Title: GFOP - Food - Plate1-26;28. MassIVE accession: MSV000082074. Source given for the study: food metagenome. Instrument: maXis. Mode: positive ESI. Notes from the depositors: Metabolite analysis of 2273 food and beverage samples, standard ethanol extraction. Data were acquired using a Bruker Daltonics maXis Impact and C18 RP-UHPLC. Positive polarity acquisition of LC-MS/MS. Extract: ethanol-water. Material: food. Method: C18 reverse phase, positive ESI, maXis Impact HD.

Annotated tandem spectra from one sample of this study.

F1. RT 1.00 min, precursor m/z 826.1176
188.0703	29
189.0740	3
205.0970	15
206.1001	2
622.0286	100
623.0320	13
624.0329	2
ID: Unassigned.

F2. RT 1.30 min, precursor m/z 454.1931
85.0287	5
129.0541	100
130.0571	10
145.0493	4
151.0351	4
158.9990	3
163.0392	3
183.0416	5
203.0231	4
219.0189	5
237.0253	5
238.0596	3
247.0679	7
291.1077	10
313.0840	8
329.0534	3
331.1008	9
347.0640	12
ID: Unassigned.

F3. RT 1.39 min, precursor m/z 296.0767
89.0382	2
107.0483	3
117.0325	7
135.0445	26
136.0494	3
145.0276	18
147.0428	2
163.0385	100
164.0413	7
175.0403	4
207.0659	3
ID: Composition C13H14NO7+; not identified further.
Fragment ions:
  117.0325: C8H5O+
  135.0445: C8H7O2+
  145.0276: C9H5O2+
  163.0385: C9H7O3+

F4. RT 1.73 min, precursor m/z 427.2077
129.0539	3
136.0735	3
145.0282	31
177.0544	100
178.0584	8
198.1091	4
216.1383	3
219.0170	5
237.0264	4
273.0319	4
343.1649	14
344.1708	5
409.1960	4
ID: C20H31N2O8+; most likely C20H30N2O8 as [M+H]+. No structure assigned.
Fragment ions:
  145.0282: C9H5O2+
  177.0544: C10H9O3+
  343.1649: C19H23N2O4+ loss of CH8O4
Chance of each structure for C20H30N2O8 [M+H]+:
  21% COc1cc(C=CC(=O)NCCCCNCC(=O)C(O)C(O)C(O)CO)ccc1O (in silico)
  79% not listed

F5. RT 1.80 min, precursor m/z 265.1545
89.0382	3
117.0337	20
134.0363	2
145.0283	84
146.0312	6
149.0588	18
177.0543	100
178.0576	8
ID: [M+H]+ of Feruloylputrescine (C14H20N2O3); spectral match. COc1cc(C=CC(=O)NCCCCN)ccc1O.
Fragment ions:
  89.0382: C7H5+
  117.0337: C8H5O+
  145.0283: C9H5O2+
  149.0588: C9H9O2+ (*C=Cc1ccc(O)c(OC)c1)
  177.0543: C10H9O3+ feruloyl acylium

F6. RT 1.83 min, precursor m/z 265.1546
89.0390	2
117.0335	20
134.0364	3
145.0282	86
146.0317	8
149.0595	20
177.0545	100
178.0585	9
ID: C14H20N2O3, seen as [M+H]+. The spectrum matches Feruloylputrescine, c1c(C=CC(=O)NCCCCN)ccc(O)c1OC (MSI level 2).
Fragment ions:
  89.0390: C7H5+
  117.0335: C8H5O+
  145.0282: C9H5O2+
  149.0595: C9H9O2+ (*C=Cc1ccc(O)c(OC)c1)
  177.0545: C10H9O3+ feruloyl acylium

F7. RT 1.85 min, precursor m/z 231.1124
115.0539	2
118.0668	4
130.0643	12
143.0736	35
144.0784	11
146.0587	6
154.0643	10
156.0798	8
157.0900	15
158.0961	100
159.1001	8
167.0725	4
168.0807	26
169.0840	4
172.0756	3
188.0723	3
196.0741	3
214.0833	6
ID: Neutral formula C13H14N2O2 ([M+H]+); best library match Tetrahydroharman-3-carboxylic acid, SMILES CC1NC(C(=O)O)Cc2c1[nH]c1ccccc21.
Fragment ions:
  130.0643: C9H8N+ indolylmethyl (quinolinium)
  143.0736: C10H9N+•
  154.0643: C11H8N+ loss of C2H7NO2
  156.0798: C11H10N+ loss of C2H5NO2
  158.0961: C11H12N+ loss of C2H3NO2
  168.0807: C12H10N+ loss of CH5NO2

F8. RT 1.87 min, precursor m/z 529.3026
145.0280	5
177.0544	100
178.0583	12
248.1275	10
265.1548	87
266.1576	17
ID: Composition C28H41N4O6+; not identified further.
Fragment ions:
  145.0280: C9H5O2+
  177.0544: C10H9O3+
  248.1275: C14H18NO3+
  265.1548: C14H21N2O3+

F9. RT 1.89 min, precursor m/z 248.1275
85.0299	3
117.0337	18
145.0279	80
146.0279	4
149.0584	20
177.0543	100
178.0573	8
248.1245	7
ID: Composition C14H18NO3+; not identified further.
Fragment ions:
  117.0337: C8H5O+
  145.0279: C9H5O2+
  177.0543: C10H9O3+ loss of C4H9N

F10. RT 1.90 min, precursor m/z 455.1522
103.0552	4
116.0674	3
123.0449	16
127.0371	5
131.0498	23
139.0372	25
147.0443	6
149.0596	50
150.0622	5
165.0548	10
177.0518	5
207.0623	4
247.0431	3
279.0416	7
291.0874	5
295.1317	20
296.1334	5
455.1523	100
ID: No confident match or formula.

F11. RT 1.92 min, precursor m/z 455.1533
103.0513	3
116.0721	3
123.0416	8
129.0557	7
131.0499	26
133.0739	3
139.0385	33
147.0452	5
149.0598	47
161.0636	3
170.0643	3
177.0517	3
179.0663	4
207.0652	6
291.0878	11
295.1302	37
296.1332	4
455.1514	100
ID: Unassigned.

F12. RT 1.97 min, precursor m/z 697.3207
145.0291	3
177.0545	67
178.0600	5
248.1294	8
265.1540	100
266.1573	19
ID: Unknown.

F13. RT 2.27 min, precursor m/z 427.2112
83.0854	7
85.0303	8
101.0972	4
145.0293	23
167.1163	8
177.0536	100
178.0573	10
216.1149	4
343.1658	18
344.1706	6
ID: Not annotated.

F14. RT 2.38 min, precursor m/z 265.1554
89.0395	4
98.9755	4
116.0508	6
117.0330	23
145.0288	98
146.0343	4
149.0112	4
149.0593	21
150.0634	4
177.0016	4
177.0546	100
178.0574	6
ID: Neutral formula C14H20N2O3 ([M+H]+); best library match Feruloylputrescine, SMILES COc1cc(C=CC(=O)NCCCCN)ccc1O.
Fragment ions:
  117.0330: C8H5O+
  145.0288: C9H5O2+
  149.0593: C9H9O2+ (*C=Cc1ccc(O)c(OC)c1)
  177.0546: C10H9O3+ feruloyl acylium

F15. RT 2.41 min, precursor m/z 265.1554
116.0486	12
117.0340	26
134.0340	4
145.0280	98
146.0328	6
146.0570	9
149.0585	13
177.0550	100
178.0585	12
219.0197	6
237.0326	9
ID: Level 3: C14H20N2O3 | [M+H]+ | Feruloylputrescine or isomer | c1cc(C=CC(=O)NCCCCN)cc(OC)c1O.
Fragment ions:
  117.0340: C8H5O+
  145.0280: C9H5O2+
  177.0550: C10H9O3+ loss of C4H12N2

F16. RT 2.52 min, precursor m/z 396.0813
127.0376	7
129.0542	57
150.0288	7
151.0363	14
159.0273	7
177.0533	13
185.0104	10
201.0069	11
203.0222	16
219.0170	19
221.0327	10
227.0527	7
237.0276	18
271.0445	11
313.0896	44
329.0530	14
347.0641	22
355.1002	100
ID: Unassigned.

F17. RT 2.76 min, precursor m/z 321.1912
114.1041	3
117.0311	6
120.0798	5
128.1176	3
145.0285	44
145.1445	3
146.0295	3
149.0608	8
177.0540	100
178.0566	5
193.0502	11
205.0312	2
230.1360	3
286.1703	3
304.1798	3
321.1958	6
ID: C16H25N4O3+; most likely C16H24N4O3 as [M+H]+. No structure assigned. Likely class: Cinnamic acids and derivatives.
Fragment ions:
  120.0798: C8H10N+
  145.0285: C9H5O2+
  177.0540: C10H9O3+
Chance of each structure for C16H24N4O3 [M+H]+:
  20% CN=C(N)NCCCCNC(=O)C=Cc1ccc(O)c(OC)c1 (in silico)
  80% not listed

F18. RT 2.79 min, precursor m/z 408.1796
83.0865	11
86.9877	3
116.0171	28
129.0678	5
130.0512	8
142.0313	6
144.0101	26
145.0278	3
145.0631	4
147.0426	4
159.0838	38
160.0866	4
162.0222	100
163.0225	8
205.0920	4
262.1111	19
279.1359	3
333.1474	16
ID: C16H30N3O7S+; most likely C16H29N3O7S as [M+H]+. No structure assigned.
Fragment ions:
  116.0171: C4H6NOS+
  142.0313: C6H8NOS+
  159.0838: C8H15OS+
  162.0222: C5H8NO3S+
  262.1111: C11H20NO4S+
  333.1474: C14H25N2O5S+ loss of C2H5NO2
Chance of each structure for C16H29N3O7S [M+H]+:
  30% CCCC(CCO)SCC(NC(=O)CCC(N)C(=O)O)C(=O)NCC(=O)O
  70% not listed

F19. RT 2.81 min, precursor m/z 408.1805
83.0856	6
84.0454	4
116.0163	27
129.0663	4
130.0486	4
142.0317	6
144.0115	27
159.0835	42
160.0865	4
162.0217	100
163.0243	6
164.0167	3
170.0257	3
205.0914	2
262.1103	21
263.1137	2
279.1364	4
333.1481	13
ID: C16H30N3O7S+; most likely C16H29N3O7S as [M+H]+. No structure assigned.
Fragment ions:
  83.0856: C6H11+
  116.0163: C4H6NOS+
  129.0663: C5H9N2O2+
  142.0317: C6H8NOS+
  144.0115: C5H6NO2S+
  159.0835: C8H15OS+
  162.0217: C5H8NO3S+
  262.1103: C11H20NO4S+
  333.1481: C14H25N2O5S+ loss of C2H5NO2
Chance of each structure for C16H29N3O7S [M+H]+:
  30% CCCC(CCO)SCC(NC(=O)CCC(N)C(=O)O)C(=O)NCC(=O)O
  70% not listed

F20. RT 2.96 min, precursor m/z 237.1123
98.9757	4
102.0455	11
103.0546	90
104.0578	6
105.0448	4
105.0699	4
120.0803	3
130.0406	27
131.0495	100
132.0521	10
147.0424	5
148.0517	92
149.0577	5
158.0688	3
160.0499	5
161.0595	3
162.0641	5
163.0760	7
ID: Composition C13H17O4+; not identified further.
Fragment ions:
  102.0455: C8H6+•
  103.0546: C8H7+
  130.0406: C9H6O+•
  131.0495: C9H7O+
  148.0517: C9H8O2+•
  163.0760: C10H11O2+ loss of C3H6O2
